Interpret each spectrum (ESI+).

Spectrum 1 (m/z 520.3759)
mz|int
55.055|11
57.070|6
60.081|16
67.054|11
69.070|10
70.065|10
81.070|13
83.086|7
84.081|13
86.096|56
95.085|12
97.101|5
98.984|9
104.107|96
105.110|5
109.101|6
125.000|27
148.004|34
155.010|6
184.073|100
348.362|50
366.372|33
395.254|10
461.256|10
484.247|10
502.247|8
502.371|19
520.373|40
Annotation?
Ion formula C27H55NO6P+; adduct and structure open. Class: Glycerophospholipids. It comes off at 3.2 min.
Peak assignments: 520.373 precursor; 395.254 C19H40O6P+; 366.372 C24H48NO+; 348.362 C24H46N+; 184.073 C5H15NO4P+; 155.010 C3H8O5P+; 125.000 C2H6O4P+; 109.101 C8H13+; 104.107 C5H14NO+; 98.984 H4O4P+; 97.101 C7H13+; 95.085 C7H11+; 86.096 C5H12N+; 84.081 C5H10N+; 83.086 C6H11+; 81.070 C6H9+; 70.065 C4H8N+; 69.070 C5H9+; 67.054 C5H7+; 60.081 C3H10N+; 57.070 C4H9+; 55.055 C4H7+

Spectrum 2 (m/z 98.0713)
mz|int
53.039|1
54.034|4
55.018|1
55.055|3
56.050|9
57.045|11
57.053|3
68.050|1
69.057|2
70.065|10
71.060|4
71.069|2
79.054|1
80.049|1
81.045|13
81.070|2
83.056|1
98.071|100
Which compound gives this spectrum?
Best ion formula, uncertain: C4H8N3+. It comes off at 4.4 min.
Peak assignments: 98.071 precursor; 81.045 C4H5N2+; 71.060 C3H7N2+; 57.045 C2H5N2+; 56.050 C3H6N+; 54.034 C3H4N+

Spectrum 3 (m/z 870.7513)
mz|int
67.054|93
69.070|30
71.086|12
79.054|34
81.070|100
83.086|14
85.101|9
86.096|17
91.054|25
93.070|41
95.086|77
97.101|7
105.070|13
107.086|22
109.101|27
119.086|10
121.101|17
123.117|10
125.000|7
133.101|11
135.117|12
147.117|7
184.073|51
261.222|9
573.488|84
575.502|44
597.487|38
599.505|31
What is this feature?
The ion is best explained as C55H100NO6+. It comes off at 4.5 min.
Peak assignments: 599.505 C39H67O4+; 597.487 C39H65O4+; 575.502 C37H67O4+; 573.488 C37H65O4+; 261.222 C18H29O+; 184.073 C9H12O4+•; 147.117 C11H15+; 135.117 C10H15+; 133.101 C10H13+; 123.117 C9H15+; 121.101 C9H13+; 119.086 C9H11+; 109.101 C8H13+; 107.086 C8H11+; 105.070 C8H9+; 97.101 C7H13+; 95.086 C7H11+; 93.070 C7H9+; 91.054 C7H7+; 86.096 C5H12N+; 85.101 C6H13+; 83.086 C6H11+; 81.070 C6H9+; 79.054 C6H7+; 71.086 C5H11+; 69.070 C5H9+; 67.054 C5H7+

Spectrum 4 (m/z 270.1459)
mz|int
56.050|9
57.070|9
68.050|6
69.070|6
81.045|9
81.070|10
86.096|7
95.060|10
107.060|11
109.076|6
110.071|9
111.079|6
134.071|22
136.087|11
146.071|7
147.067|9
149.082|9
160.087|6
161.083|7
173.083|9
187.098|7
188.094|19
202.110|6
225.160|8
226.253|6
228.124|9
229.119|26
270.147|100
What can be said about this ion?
Ion formula C13H16N7+; adduct and structure open. This ion alone may not settle the call. It comes off at 5.2 min.
Peak assignments: 270.147 precursor; 229.119 C11H13N6+; 228.124 C12H14N5+; 202.110 C10H12N5+; 188.094 C9H10N5+; 187.098 C10H11N4+; 173.083 C9H9N4+; 161.083 C8H9N4+; 160.087 C9H10N3+; 149.082 C7H9N4+; 147.067 C7H7N4+; 146.071 C8H8N3+; 136.087 C7H10N3+; 134.071 C7H8N3+; 110.071 C5H8N3+; 109.076 C6H9N2+; 107.060 C6H7N2+; 95.060 C5H7N2+; 86.096 C5H12N+; 81.070 C6H9+; 81.045 C4H5N2+; 69.070 C5H9+; 68.050 C4H6N+; 57.070 C4H9+; 56.050 C3H6N+

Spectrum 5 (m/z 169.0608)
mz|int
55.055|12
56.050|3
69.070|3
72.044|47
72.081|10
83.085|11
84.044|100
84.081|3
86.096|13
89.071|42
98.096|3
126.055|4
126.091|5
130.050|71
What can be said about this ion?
Ion formula C7H9N2O3+; adduct and structure open. It comes off at 5.7 min.
Peak assignments: 130.050 C5H8NO3+; 84.044 C4H6NO+; 72.044 C3H6NO+; 55.055 C4H7+

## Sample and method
MS platform: Q Exactive
Run type: pooled QC
Method: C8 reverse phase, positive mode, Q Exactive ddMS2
Project: Mice GIMap Small-Intestine Positive
